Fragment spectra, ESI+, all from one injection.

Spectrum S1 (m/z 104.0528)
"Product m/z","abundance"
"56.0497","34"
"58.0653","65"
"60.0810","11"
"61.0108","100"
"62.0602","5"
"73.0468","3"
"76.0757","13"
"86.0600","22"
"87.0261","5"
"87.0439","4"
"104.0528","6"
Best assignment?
Ion formula C4H10NS+; adduct and structure open. Possibly formed in the source. Eluted at 2.5 min.
Peaks: 56.0497 C3H6N+ (loss of CH4S) | 58.0653 C3H8N+ (loss of CH2S) | 60.0810 C3H10N+ (loss of CS) | 61.0108 C2H5S+ (loss of C2H5N) | 87.0261 C4H7S+ (loss of NH3) | 104.0528 C4H10NS+ precursor

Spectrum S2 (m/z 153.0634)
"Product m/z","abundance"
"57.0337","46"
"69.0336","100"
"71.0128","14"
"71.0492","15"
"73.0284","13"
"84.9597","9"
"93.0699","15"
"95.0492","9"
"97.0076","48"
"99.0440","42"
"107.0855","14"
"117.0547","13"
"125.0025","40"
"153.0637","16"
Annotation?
Ion formula C5H10N2NaO2+; adduct and structure open. This ion alone may not settle the call. Eluted at 2.6 min.
Peaks: 57.0337 C3H5O+ (loss of C2H5N2NaO) | 69.0336 C4H5O+ (loss of CH5N2NaO) | 71.0128 C3H3O2+ (loss of C2H7N2Na) | 71.0492 C4H7O+ (loss of CH3N2NaO) | 73.0284 C3H5O2+ (loss of C2H5N2Na) | 99.0440 C5H7O2+ (loss of H3N2Na) | 153.0637 C5H10N2NaO2+ precursor

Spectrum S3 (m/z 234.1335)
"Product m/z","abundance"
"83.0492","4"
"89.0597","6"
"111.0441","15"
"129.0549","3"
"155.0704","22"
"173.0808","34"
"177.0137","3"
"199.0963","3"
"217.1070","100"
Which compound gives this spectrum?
Ion formula C10H20NO5+; adduct and structure open. Eluted at 2.3 min.
Peaks: 83.0492 C5H7O+ (loss of C5H13NO4) | 89.0597 C4H9O2+ (loss of C6H11NO3) | 111.0441 C6H7O2+ (loss of C4H13NO3) | 155.0704 C8H11O3+ (loss of C2H9NO2) | 173.0808 C8H13O4+ (loss of C2H7NO) | 217.1070 C10H17O5+ (loss of NH3)

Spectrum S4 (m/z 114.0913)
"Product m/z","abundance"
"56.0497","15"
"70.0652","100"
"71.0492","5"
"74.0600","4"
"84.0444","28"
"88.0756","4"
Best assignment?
Ion formula C6H12NO+; adduct and structure open. Eluted at 2.1 min.
Peaks: 56.0497 C3H6N+ (loss of C3H6O) | 70.0652 C4H8N+ (loss of C2H4O) | 71.0492 C4H7O+ (loss of C2H5N) | 84.0444 C4H6NO+ (loss of C2H6)

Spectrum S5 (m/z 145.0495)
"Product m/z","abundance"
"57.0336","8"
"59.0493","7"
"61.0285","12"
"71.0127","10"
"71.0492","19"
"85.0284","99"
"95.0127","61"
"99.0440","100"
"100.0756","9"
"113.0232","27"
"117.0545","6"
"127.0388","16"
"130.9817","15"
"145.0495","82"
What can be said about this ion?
Ion formula C6H9O4+; adduct and structure open. Eluted at 2.1 min.
Peaks: 57.0336 C3H5O+ (loss of C3H4O3) | 59.0493 C3H7O+ (loss of C3H2O3) | 61.0285 C2H5O2+ (loss of C4H4O2) | 71.0127 C3H3O2+ (loss of C3H6O2) | 71.0492 C4H7O+ (loss of C2H2O3) | 85.0284 C4H5O2+ (loss of C2H4O2) | 95.0127 C5H3O2+ (loss of CH6O2) | 99.0440 C5H7O2+ (loss of CH2O2) | 113.0232 C5H5O3+ (loss of CH4O) | 117.0545 C5H9O3+ (loss of CO) | 127.0388 C6H7O3+ (loss of H2O) | 145.0495 C6H9O4+ precursor

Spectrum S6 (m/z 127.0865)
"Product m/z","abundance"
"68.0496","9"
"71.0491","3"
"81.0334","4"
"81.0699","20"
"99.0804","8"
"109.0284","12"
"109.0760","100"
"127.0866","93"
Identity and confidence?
C6H11N2O+; most likely C6H10N2O as [M+H]+. No structure assigned. Eluted at 2.3 min.
Peaks: 68.0496 C4H6N+ (loss of C2H5NO) | 81.0334 C5H5O+ (loss of CH6N2) | 109.0760 C6H9N2+ (loss of H2O) | 127.0866 C6H11N2O+ precursor

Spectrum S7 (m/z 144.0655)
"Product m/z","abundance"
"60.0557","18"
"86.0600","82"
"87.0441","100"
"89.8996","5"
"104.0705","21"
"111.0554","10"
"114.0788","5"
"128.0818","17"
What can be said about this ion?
C6H10NO3+; most likely C6H9NO3 as [M+H]+. No structure assigned. Eluted at 2.4 min.
Peaks: 86.0600 C4H8NO+ (loss of C2H2O2) | 87.0441 C4H7O2+ (loss of C2H3NO)

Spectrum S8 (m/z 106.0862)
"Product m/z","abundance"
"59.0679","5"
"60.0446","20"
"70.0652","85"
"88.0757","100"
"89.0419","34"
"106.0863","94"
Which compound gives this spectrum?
Ion formula C4H12NO2+; adduct and structure open. Possibly formed in the source. Eluted at 2.3 min.
Peaks: 60.0446 C2H6NO+ (loss of C2H6O) | 70.0652 C4H8N+ (loss of 2 H2O) | 88.0757 C4H10NO+ (loss of H2O) | 106.0863 C4H12NO2+ precursor

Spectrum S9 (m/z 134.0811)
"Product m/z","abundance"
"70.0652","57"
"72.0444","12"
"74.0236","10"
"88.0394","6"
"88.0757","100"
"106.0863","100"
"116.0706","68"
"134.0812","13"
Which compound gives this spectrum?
Neutral formula C5H11NO3 ([M+H]+); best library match N,N-Bis(2-hydroxyethyl)formamide, SMILES O=CN(CCO)CCO. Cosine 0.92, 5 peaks. Eluted at 2.3 min.
Peaks: 70.0652 C4H8N+ (loss of CH2O2 + H2O) | 72.0444 C3H6NO+ (loss of C2H6O2) | 88.0757 C4H10NO+ (loss of CH2O2) | 106.0863 C4H12NO2+ (loss of CO) | 116.0706 C5H10NO2+ (loss of H2O) | 134.0812 C5H12NO3+ precursor

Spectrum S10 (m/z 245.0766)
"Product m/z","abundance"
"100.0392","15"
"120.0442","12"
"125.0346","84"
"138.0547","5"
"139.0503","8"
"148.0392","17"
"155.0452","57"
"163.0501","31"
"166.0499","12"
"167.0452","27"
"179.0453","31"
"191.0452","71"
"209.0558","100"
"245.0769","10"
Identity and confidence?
Putatively Pseudouridine (C9H12N2O6, [M+H]+): OCC1OC(c2cnc(O)nc2O)C(O)C1O. Eluted at 2.6 min.
Peaks: 100.0392 C4H6NO2+ (loss of C5H7NO4) | 120.0442 C7H6NO+ (loss of C2H7NO5) | 125.0346 C5H5N2O2+ (loss of C4H8O4) | 138.0547 C7H8NO2+ (loss of C2H5NO4) | 139.0503 C6H7N2O2+ (loss of C3H6O4) | 148.0392 C8H6NO2+ (loss of CH7NO4) | 155.0452 C6H7N2O3+ (loss of C3H6O3) | 163.0501 C8H7N2O2+ (loss of CH6O4) | 166.0499 C8H8NO3+ (loss of CH5NO3) | 167.0452 C7H7N2O3+ (loss of C2H6O3) | 179.0453 C8H7N2O3+ (loss of CH6O3) | 191.0452 C9H7N2O3+ (loss of 3 H2O) | 209.0558 C9H9N2O4+ (loss of 2 H2O) | 245.0769 C9H13N2O6+ precursor

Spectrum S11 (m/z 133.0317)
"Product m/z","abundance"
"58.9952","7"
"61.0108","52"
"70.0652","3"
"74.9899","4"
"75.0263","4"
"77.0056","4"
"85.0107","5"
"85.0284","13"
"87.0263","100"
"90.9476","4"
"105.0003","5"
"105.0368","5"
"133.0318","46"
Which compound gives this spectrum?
C5H9O2S+; most likely C5H8O2S as [M+H]+. No structure assigned. Eluted at 2.5 min.
Peaks: 58.9952 C2H3S+ (loss of C3H6O2) | 61.0108 C2H5S+ (loss of C3H4O2) | 74.9899 C2H3OS+ (loss of C3H6O) | 75.0263 C3H7S+ (loss of C2H2O2) | 77.0056 C2H5OS+ (loss of C3H4O) | 85.0107 C4H5S+ (loss of CH4O2) | 85.0284 C4H5O2+ (loss of CH4S) | 87.0263 C4H7S+ (loss of CH2O2) | 105.0003 C3H5O2S+ (loss of C2H4) | 105.0368 C4H9OS+ (loss of CO) | 133.0318 C5H9O2S+ precursor
Candidates for C5H8O2S [M+H]+, with the chance of each: 3-methylsulfanyloxolan-2-one, CSC1CCOC1=O, p=0.42 | something else, p=0.58

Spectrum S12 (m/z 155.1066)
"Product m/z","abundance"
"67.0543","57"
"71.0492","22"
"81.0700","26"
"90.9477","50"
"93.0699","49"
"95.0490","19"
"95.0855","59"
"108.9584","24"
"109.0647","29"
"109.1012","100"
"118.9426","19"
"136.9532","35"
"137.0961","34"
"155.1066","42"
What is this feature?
C9H15O2+; most likely C9H14O2 as [M+H]+. No structure assigned. Eluted at 2.2 min.
Peaks: 67.0543 C5H7+ (loss of C4H8O2) | 71.0492 C4H7O+ (loss of C5H8O) | 81.0700 C6H9+ (loss of C3H6O2) | 93.0699 C7H9+ (loss of C2H6O2) | 95.0490 C6H7O+ (loss of C3H8O) | 95.0855 C7H11+ (loss of C2H4O2) | 109.0647 C7H9O+ (loss of C2H6O) | 109.1012 C8H13+ (loss of CH2O2) | 137.0961 C9H13O+ (loss of H2O) | 155.1066 C9H15O2+ precursor

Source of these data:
Mass spectrometer: Q Exactive HF
Run details: method: reverse phase, positive mode, data dependent acquisition, Q Exactive HF; run type: pooled QC
Dataset: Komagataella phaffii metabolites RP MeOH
